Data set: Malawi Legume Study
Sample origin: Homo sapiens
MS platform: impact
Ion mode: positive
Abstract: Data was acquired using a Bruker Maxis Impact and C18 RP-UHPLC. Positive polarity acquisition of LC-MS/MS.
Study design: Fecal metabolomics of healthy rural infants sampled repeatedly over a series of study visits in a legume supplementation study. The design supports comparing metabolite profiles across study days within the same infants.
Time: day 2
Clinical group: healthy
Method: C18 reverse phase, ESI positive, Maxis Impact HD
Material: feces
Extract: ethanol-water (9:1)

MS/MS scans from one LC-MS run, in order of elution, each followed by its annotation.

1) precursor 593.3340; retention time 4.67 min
m/z 124.076 (51) C7H10NO+, 164.071 (63) C9H10NO2+, 180.103 (826) C10H14NO2+, 181.106 (101), 301.156 (319) C17H21N2O3+, 302.159 (74), 303.171 (999) C17H23N2O3+, 304.175 (192), 343.166 (191), 344.172 (115), 466.235 (64), 468.250 (260), 469.253 (79), 591.319 (124), 593.335 (189) C33H45N4O6+ (precursor).
-> Ion C33H45N4O6+, likely [M+H]+ of C33H44N4O6; structure open. Class: Tetrapyrroles and derivatives. (p = 0.99).
Chance of each structure for C33H44N4O6 [M+H]+: Urobilinogen, CCC1=C(C)C(Cc2[nH]c(Cc3[nH]c(CC4NC(=O)C(C)=C4CC)c(C)c3CCC(=O)O)c(CCC(=O)O)c2C)NC1=O (0.47) | CCC1=C(C)C(Cc2[nH]c(Cc3[nH]c(CC4NC(=O)C(CC)=C4C)c(C)c3CCC(=O)O)c(CCC(=O)O)c2C)NC1=O (0.14) | not listed (0.39)

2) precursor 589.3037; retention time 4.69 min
m/z 124.076 (50) C7H10NO+, 164.071 (82) C9H10NO2+, 180.103 (999) C10H14NO2+, 181.105 (87), 301.156 (397) C17H21N2O3+, 302.160 (45), 303.171 (597) C17H23N2O3+, 304.175 (60), 343.166 (362) C19H23N2O4+, 344.172 (146), 466.235 (125), 468.252 (199).
-> Ion C33H41N4O6+, likely [M+H]+ of C33H40N4O6; structure open. Class: Tetrapyrroles and derivatives. (p = 0.99).
Chance of each structure for C33H40N4O6 [M+H]+: C=CC1=C(C)C(Cc2[nH]c(Cc3[nH]c(CC4NC(=O)C(C)=C4C=C)c(C)c3CCC(=O)O)c(CCC(=O)O)c2C)NC1=O (0.40) | C=CC1=C(C)C(Cc2[nH]c(Cc3[nH]c(CC4NC(=O)C(C=C)=C4C)c(C)c3CCC(=O)O)c(CCC(=O)O)c2C)NC1=O (in silico) (0.03) | not listed (0.57)

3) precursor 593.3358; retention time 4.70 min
m/z 124.076 (63) C7H10NO+, 164.072 (63) C9H10NO2+, 180.103 (797) C10H14NO2+, 181.106 (89), 301.155 (263) C17H21N2O3+, 302.160 (57), 303.171 (999) C17H23N2O3+, 304.175 (194), 343.167 (177), 344.173 (108), 466.237 (64), 468.250 (265), 469.253 (52), 591.316 (111), 593.336 (203) C33H45N4O6+ (precursor).
-> Ion C33H45N4O6+, likely [M+H]+ of C33H44N4O6; structure open. Class: Tetrapyrroles and derivatives. (p = 0.99).
Chance of each structure for C33H44N4O6 [M+H]+: Urobilinogen, CCC1=C(C)C(Cc2[nH]c(Cc3[nH]c(CC4NC(=O)C(C)=C4CC)c(C)c3CCC(=O)O)c(CCC(=O)O)c2C)NC1=O (0.47) | CCC1=C(C)C(Cc2[nH]c(Cc3[nH]c(CC4NC(=O)C(CC)=C4C)c(C)c3CCC(=O)O)c(CCC(=O)O)c2C)NC1=O (0.14) | not listed (0.39)

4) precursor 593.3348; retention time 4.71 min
m/z 124.076 (59) C7H10NO+, 164.071 (61) C9H10NO2+, 180.102 (854) C10H14NO2+, 181.105 (90), 301.156 (235) C17H21N2O3+, 302.157 (62), 303.171 (999) C17H23N2O3+, 304.173 (215), 343.166 (272), 344.172 (132), 466.235 (72), 468.249 (233) C26H34N3O5+, 469.257 (63) C28H37O6+, 591.319 (139), 593.335 (238) C33H45N4O6+ (precursor).
-> Ion C33H45N4O6+, likely [M+H]+ of C33H44N4O6; structure open. Class: Tetrapyrroles and derivatives. (p = 0.99).
Chance of each structure for C33H44N4O6 [M+H]+: Urobilinogen, CCC1=C(C)C(Cc2[nH]c(Cc3[nH]c(CC4NC(=O)C(C)=C4CC)c(C)c3CCC(=O)O)c(CCC(=O)O)c2C)NC1=O (0.47) | CCC1=C(C)C(Cc2[nH]c(Cc3[nH]c(CC4NC(=O)C(CC)=C4C)c(C)c3CCC(=O)O)c(CCC(=O)O)c2C)NC1=O (0.14) | not listed (0.39)

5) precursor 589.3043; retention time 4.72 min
m/z 164.070 (73) C9H10NO2+, 180.102 (999) C10H14NO2+, 181.108 (73), 301.157 (445), 302.159 (106), 303.172 (719) C17H23N2O3+, 304.175 (76), 343.168 (391), 344.172 (142), 466.236 (154), 468.252 (181), 589.307 (97) C33H41N4O6+ (precursor).
-> Ion C33H41N4O6+, likely [M+H]+ of C33H40N4O6; structure open. Class: Tetrapyrroles and derivatives. (p = 0.98).
Chance of each structure for C33H40N4O6 [M+H]+: C=CC1=C(C)C(Cc2[nH]c(Cc3[nH]c(CC4NC(=O)C(C)=C4C=C)c(C)c3CCC(=O)O)c(CCC(=O)O)c2C)NC1=O (0.40) | C=CC1=C(C)C(Cc2[nH]c(Cc3[nH]c(CC4NC(=O)C(C=C)=C4C)c(C)c3CCC(=O)O)c(CCC(=O)O)c2C)NC1=O (in silico) (0.03) | not listed (0.57)

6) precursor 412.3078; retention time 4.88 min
m/z 85.029 (224) C4H5O2+, 115.921 (82), 123.117 (76) C9H15+, 144.101 (65) C7H14NO2+, 145.101 (56) C11H13+, 149.061 (80) C9H9O2+, 225.036 (63), 237.024 (56), 260.033 (56), 271.225 (91) C16H31O3+, 304.210 (63) C15H30NO5+, 306.943 (59), 307.211 (56), 332.091 (59), 339.022 (61), 345.132 (54), 359.073 (74), 393.085 (54), 399.051 (56), 405.996 (56), 410.291 (460), 412.306 (999) C23H42NO5+ (precursor).
-> [M+H]+ of CAR 16:2;O, C23H41NO5 (rule-based lipid annotation).

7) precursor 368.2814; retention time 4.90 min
m/z 79.054 (13) C6H7+, 85.028 (178) C4H5O2+, 99.987 (13), 111.119 (25), 125.132 (14) C9H17+, 127.048 (13), 133.099 (32), 143.091 (16), 144.101 (52) C7H14NO2+, 189.163 (21) C14H21+, 197.090 (15), 207.176 (24) C14H23O+, 208.175 (18), 285.097 (13), 290.786 (13), 292.158 (13), 309.206 (35) C18H29O4+, 339.133 (16), 342.035 (13), 366.138 (18), 366.259 (50), 368.281 (999) C21H38NO4+ (precursor).
-> Lipid: CAR 14:2 (C21H37NO4, [M+H]+).

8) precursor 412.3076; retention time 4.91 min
m/z 85.029 (300) C4H5O2+, 86.033 (48), 87.025 (56), 119.083 (52), 120.081 (50) C8H10N+, 137.134 (58) C10H17+, 140.069 (71), 144.104 (52) C7H14NO2+, 148.125 (56), 161.129 (125), 163.141 (50), 180.109 (75), 189.164 (63) C14H21+, 209.065 (50), 213.942 (71), 224.977 (48), 252.163 (83) C14H22NO3+, 296.987 (54), 329.160 (61), 397.835 (58), 410.288 (309), 412.307 (999) C23H42NO5+ (precursor).
-> [M+H]+ of CAR 16:2;O, C23H41NO5 (rule-based lipid annotation).

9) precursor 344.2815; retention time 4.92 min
m/z 85.028 (352) C4H5O2+, 86.031 (25), 144.106 (17), 240.238 (17), 283.194 (22), 285.207 (86) C16H29O4+, 325.255 (16), 342.266 (73), 344.281 (999) C19H38NO4+ (precursor).
-> Composition C19H38NO4+; not identified further. Class: Fatty Acyls. (p = 1.00)

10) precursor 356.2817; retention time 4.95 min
m/z 83.088 (43), 85.029 (211) C4H5O2+, 97.099 (87), 111.118 (73) C8H15+, 118.000 (30), 144.102 (36) C7H14NO2+, 149.129 (26), 159.099 (27), 161.022 (33), 161.133 (35) C12H17+, 163.154 (33), 177.170 (26), 181.096 (25), 213.160 (30), 247.167 (27), 263.247 (25), 277.970 (36), 297.208 (96) C17H29O4+, 298.215 (26), 317.669 (25), 342.016 (33), 356.282 (999) C20H38NO4+ (precursor).
-> CAR 13:1, C20H37NO4, [M+H]+; acylcarnitine by its class-specific fragments.

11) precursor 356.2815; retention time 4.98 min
m/z 85.029 (218) C4H5O2+, 86.030 (98), 97.103 (39), 98.988 (33), 101.070 (35), 111.118 (47) C8H15+, 113.096 (40) C7H13O+, 117.999 (38), 135.084 (68), 135.106 (39), 144.103 (69) C7H14NO2+, 153.131 (42), 195.176 (70) C13H23O+, 213.190 (68), 221.156 (44), 261.085 (46), 293.134 (37), 297.208 (82) C17H29O4+, 322.019 (38), 338.132 (37), 341.979 (34), 356.280 (999) C20H38NO4+ (precursor).
-> Fragments are those of a acylcarnitine. Mass fits CAR 13:1, C20H37NO4, as [M+H]+.

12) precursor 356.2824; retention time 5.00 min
m/z 85.029 (298) C4H5O2+, 95.088 (28) C7H11+, 97.101 (70) C7H13+, 107.079 (37), 111.117 (71) C8H15+, 133.096 (29), 144.102 (120) C7H14NO2+, 145.103 (63) C11H13+, 147.119 (48), 149.097 (29) C10H13O+, 161.101 (33), 163.148 (38) C12H19+, 187.150 (30) C14H19+, 195.104 (28), 195.169 (39), 220.025 (32), 222.157 (47), 272.101 (31), 297.157 (30), 297.204 (56) C17H29O4+, 298.216 (53), 356.280 (999) C20H38NO4+ (precursor).
-> Level 3: CAR 13:1 | C20H37NO4 | [M+H]+.

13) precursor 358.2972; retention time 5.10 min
m/z 85.028 (286) C4H5O2+, 135.103 (24) C6H15O3+, 144.101 (35), 180.010 (22), 234.026 (23), 234.060 (29), 263.970 (20), 278.889 (20), 279.234 (20) C18H31O2+, 288.208 (28), 297.210 (55), 299.187 (21), 299.222 (52) C17H31O4+, 300.235 (31), 312.004 (25), 318.969 (23), 326.014 (28), 329.118 (27), 333.194 (22), 356.206 (36), 356.283 (413), 358.297 (999) C20H40NO4+ (precursor).
-> Fragments are those of a acylcarnitine. Mass fits CAR 13:0, C20H39NO4, as [M+H]+.

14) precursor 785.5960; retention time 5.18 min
m/z 357.281 (999) C24H37O2+, 358.284 (242), 375.292 (124) C24H39O3+, 376.293 (42).
-> Composition C48H81O8+; not identified further. Class: Steroids and steroid derivatives. (p = 1.00)

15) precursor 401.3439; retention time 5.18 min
m/z 95.085 (136) C7H11+, 97.101 (89) C7H13+, 109.100 (145) C8H13+, 121.100 (122) C9H13+, 131.095 (89), 133.101 (167) C10H13+, 143.104 (103), 161.132 (161) C12H17+, 164.152 (117), 173.133 (147) C13H17+, 189.164 (117) C14H21+, 215.179 (114) C16H23+, 227.178 (145) C17H23+, 229.200 (173), 255.212 (92) C19H27+, 283.242 (103) C21H31+, 357.279 (100) C24H37O2+, 383.335 (999) C27H43O+, 384.336 (164), 395.373 (92), 399.242 (100), 401.347 (451) C27H45O2+ (precursor).
-> Composition C27H45O2+; not identified further. (p = 0.97)

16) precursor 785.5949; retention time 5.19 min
m/z 357.281 (999) C24H37O2+, 358.284 (259), 359.288 (40), 375.291 (168) C24H39O3+, 376.296 (45).
-> Composition C48H81O8+; not identified further. Class: Steroids and steroid derivatives. (p = 1.00)

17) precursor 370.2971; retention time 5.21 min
m/z 85.029 (431) C4H5O2+, 97.065 (24) C6H9O+, 109.104 (20), 144.102 (61) C7H14NO2+, 311.222 (43) C18H31O4+, 312.228 (29), 368.283 (83), 370.297 (999) C21H40NO4+ (precursor).
-> Level 3: CAR 14:1 | C21H39NO4 | [M+H]+.

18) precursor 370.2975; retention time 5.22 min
m/z 85.029 (271) C4H5O2+, 86.032 (13), 144.104 (14) C7H14NO2+, 209.189 (21) C14H25O+, 311.223 (46) C18H31O4+, 312.225 (11), 368.283 (75), 370.297 (999) C21H40NO4+ (precursor).
-> CAR 14:1, C21H39NO4, [M+H]+; acylcarnitine by its class-specific fragments.

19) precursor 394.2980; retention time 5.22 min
m/z 77.038 (20) C6H5+, 85.028 (230) C4H5O2+, 95.087 (24) C7H11+, 107.087 (23) C8H11+, 121.110 (33), 131.032 (18), 132.007 (39), 135.115 (24), 144.102 (29) C7H14NO2+, 149.102 (19), 153.053 (18), 183.070 (23), 187.155 (20), 198.145 (22), 236.123 (22), 304.737 (20), 310.187 (19), 335.222 (25) C20H31O4+, 377.762 (20), 392.245 (29), 392.281 (142), 394.297 (999) C23H40NO4+ (precursor).
-> acylcarnitine; CAR 16:3; C23H39NO4; [M+H]+.

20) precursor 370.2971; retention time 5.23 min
m/z 81.072 (8), 85.028 (172) C4H5O2+, 86.034 (14), 107.085 (12) C8H11+, 109.097 (9), 111.123 (7), 121.102 (9) C9H13+, 144.104 (34) C7H14NO2+, 192.185 (8), 207.180 (7), 311.224 (54) C18H31O4+, 368.281 (74), 370.297 (999) C21H40NO4+ (precursor).
-> Fragments are those of a acylcarnitine. Mass fits CAR 14:1, C21H39NO4, as [M+H]+.
